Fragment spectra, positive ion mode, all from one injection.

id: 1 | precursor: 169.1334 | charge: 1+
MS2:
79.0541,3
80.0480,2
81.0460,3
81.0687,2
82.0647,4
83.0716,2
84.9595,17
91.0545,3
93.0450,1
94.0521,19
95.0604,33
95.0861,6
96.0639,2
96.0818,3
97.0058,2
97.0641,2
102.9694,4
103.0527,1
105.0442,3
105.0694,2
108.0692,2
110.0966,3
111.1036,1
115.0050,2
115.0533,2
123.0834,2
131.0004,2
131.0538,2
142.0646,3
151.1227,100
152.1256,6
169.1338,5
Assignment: Assigned ions: 151.1227 C9H15N2+, 95.0604 C5H7N2+. Ion formula C9H17N2O+; adduct and structure open. RT 2.7 min.

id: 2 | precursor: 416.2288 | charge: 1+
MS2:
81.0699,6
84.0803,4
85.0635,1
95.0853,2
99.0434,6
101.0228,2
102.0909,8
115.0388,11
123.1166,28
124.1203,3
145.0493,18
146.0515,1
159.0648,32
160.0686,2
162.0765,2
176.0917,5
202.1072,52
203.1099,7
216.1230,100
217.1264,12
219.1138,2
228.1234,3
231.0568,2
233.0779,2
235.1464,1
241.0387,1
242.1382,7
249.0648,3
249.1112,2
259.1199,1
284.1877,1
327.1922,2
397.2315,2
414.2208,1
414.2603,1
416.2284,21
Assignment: Fragments: 216.1230 C10H18NO4+, 202.1072 C9H16NO4+. Likely formula C20H33NO8 ([M+H]+, ion C20H34NO8+). RT 2.9 min.
Chance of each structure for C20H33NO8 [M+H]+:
- COC(=O)CCC(=O)OCCN1C(C)(C)CC(OC(=O)CCC(=O)O)CC1(C)C (in silico): 17%
- not listed: 83%

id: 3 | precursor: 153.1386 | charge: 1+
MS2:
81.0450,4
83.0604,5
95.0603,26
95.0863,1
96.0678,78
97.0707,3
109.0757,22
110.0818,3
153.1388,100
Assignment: Fragments: 109.0757 C6H9N2+, 95.0603 C5H7N2+, 83.0604 C4H7N2+, 81.0450 C4H5N2+. Ion formula C9H17N2+; adduct and structure open. RT 3.0 min.

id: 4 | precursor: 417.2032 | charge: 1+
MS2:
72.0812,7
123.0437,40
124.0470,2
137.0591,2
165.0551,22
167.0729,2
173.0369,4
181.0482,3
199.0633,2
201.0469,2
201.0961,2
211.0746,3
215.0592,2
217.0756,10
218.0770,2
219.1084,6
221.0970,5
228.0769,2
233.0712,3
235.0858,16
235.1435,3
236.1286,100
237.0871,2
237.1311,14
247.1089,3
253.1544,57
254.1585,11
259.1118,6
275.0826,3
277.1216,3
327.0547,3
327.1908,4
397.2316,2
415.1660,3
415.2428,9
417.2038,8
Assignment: Fragments: 253.1544 C13H21N2O3+, 236.1286 C13H18NO3+, 165.0551 C9H9O3+, 123.0437 C7H7O2+. Likely formula C22H28N2O6 ([M+H]+, ion C22H29N2O6+). RT 3.1 min.
Chance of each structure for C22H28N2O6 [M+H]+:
- O=C(CCc1ccc(O)c(O)c1)NCCCCNC(=O)CCc1ccc(O)c(O)c1 (in silico): 21%
- O=C(CCc1ccc(O)cc1O)NCCCCNC(=O)CCc1ccc(O)cc1O: 4%
- not listed: 75%

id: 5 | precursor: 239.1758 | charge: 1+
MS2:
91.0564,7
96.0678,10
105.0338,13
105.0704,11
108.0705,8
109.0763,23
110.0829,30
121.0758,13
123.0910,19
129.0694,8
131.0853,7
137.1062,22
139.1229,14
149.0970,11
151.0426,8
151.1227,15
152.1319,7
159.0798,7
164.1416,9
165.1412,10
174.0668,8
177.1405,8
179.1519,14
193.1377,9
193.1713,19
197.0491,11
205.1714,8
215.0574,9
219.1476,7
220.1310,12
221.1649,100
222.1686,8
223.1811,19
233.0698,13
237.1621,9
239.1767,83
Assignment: Fragments: 221.1649 C13H21N2O+, 137.1062 C8H13N2+, 109.0763 C6H9N2+. Ion formula probably C13H23N2O2+. RT 3.1 min.

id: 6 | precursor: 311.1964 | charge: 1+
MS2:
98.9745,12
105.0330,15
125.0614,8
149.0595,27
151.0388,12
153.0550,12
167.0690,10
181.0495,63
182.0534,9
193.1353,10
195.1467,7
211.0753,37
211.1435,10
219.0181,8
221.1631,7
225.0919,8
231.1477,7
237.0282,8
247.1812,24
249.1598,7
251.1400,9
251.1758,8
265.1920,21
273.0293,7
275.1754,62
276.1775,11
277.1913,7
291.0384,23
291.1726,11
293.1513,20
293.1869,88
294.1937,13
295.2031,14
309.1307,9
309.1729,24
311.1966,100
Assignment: Main product ions: 293.1869 C16H25N2O3+, 275.1754 C16H23N2O2+, 265.1920 C15H25N2O2+, 247.1812 C15H23N2O+, 181.0495 C9H9O4+, 149.0595 C9H9O2+. Ion formula probably C16H27N2O4+. RT 3.1 min.

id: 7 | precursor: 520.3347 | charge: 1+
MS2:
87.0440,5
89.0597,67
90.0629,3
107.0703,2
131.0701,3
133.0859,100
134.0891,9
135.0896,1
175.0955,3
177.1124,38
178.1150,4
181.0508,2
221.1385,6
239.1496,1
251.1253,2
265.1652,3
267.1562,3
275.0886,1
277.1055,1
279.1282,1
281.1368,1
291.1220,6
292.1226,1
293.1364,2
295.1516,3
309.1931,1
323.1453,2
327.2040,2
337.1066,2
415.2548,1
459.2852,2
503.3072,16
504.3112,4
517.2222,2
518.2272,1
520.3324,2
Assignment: Assigned ions: 177.1124 C8H17O4+, 133.0859 C6H13O3+, 89.0597 C4H9O2+. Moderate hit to undecaethylene glycol, OCCOCCOCCOCCOCCOCCOCCOCCOCCOCCOCCO; C22H46O12 as [M+NH4]+. The formula is firmer than the structure. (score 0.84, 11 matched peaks). RT 3.2 min.

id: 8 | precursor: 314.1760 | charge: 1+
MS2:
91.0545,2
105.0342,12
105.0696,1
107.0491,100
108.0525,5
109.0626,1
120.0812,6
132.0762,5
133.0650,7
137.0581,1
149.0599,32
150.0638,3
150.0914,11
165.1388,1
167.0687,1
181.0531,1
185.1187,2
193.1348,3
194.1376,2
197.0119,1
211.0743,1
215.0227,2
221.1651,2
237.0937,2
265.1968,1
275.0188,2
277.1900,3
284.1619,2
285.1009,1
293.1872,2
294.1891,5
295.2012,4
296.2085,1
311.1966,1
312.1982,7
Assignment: Fragment formulas: 150.0914 C9H12NO+, 149.0599 C9H9O2+, 107.0491 C7H7O+, 105.0342 C7H5O+. Ion formula C19H24NO3+; adduct and structure open. RT 3.2 min.

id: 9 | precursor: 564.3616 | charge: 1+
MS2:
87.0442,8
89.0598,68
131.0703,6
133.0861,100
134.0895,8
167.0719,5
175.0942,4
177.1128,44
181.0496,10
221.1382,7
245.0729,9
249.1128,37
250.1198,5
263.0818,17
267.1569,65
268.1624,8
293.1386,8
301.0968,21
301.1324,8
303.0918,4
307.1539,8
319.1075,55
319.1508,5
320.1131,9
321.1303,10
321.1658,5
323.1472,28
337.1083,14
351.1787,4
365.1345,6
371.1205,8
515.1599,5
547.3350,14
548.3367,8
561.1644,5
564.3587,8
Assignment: Main product ions: 267.1569 C15H23O4+, 177.1128 C8H17O4+, 133.0861 C6H13O3+, 89.0598 C4H9O2+. Ion formula C24H54NO13+; adduct and structure open. RT 3.3 min.

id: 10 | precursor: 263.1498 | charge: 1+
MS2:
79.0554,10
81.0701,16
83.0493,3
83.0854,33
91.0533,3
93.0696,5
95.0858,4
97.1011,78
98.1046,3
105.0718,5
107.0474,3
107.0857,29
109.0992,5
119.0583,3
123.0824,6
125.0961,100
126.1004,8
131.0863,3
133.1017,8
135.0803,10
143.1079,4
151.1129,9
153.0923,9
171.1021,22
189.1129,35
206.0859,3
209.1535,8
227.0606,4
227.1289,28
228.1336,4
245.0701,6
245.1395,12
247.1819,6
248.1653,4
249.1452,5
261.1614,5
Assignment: Losses: C3H6O2 (methyl acetate or propionic acid) to 189.1129. [M+H]+ of C12H22O6. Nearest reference: MG 9:1;O2; the fit is partial. Only the carbons, unsaturation and extra oxygens of the chain are known. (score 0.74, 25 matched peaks). RT 3.4 min.

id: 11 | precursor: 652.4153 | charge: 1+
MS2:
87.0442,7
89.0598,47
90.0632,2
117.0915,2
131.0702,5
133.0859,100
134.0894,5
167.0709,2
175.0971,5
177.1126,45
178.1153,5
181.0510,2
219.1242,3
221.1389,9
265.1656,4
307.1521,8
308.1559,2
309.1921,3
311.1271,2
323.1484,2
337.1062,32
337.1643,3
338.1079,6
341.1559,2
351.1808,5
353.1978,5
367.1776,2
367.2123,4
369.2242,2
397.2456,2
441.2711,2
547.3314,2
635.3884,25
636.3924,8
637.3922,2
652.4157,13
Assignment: Peaks explained: 635.3884 C28H59O15+, 177.1126 C8H17O4+, 133.0859 C6H13O3+, 89.0598 C4H9O2+. C28H58O15, [M+NH4]+: HO-PEG14-OH or an isomer (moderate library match). OCCOCCOCCOCCOCCOCCOCCOCCOCCOCCOCCOCCOCCOCCO. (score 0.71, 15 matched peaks). RT 3.5 min.

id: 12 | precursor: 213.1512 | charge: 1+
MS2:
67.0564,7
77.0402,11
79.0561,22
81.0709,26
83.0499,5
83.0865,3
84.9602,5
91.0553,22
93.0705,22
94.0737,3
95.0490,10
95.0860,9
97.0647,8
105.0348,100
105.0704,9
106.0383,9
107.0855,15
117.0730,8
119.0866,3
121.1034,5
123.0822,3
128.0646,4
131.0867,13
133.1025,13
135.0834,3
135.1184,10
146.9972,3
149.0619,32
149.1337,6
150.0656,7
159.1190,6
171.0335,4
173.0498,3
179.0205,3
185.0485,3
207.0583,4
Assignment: Assigned ions: 133.1025 C10H13+, 107.0855 C8H11+, 105.0348 C7H5O+, 93.0705 C7H9+, 91.0553 C7H7+, 81.0709 C6H9+. Ion formula C12H21O3+; adduct and structure open. RT 4.7 min.

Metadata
Organism: Homo sapiens
Instrument: impact
Method: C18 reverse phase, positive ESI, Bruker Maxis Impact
Extract: methanol-water (1:1)
Material: feces
Clinical group: type 1 diabetes
Project: SEED Grants - - Fecal
Tags: GNPS, SEED Grants, Metabolomics, Fecal
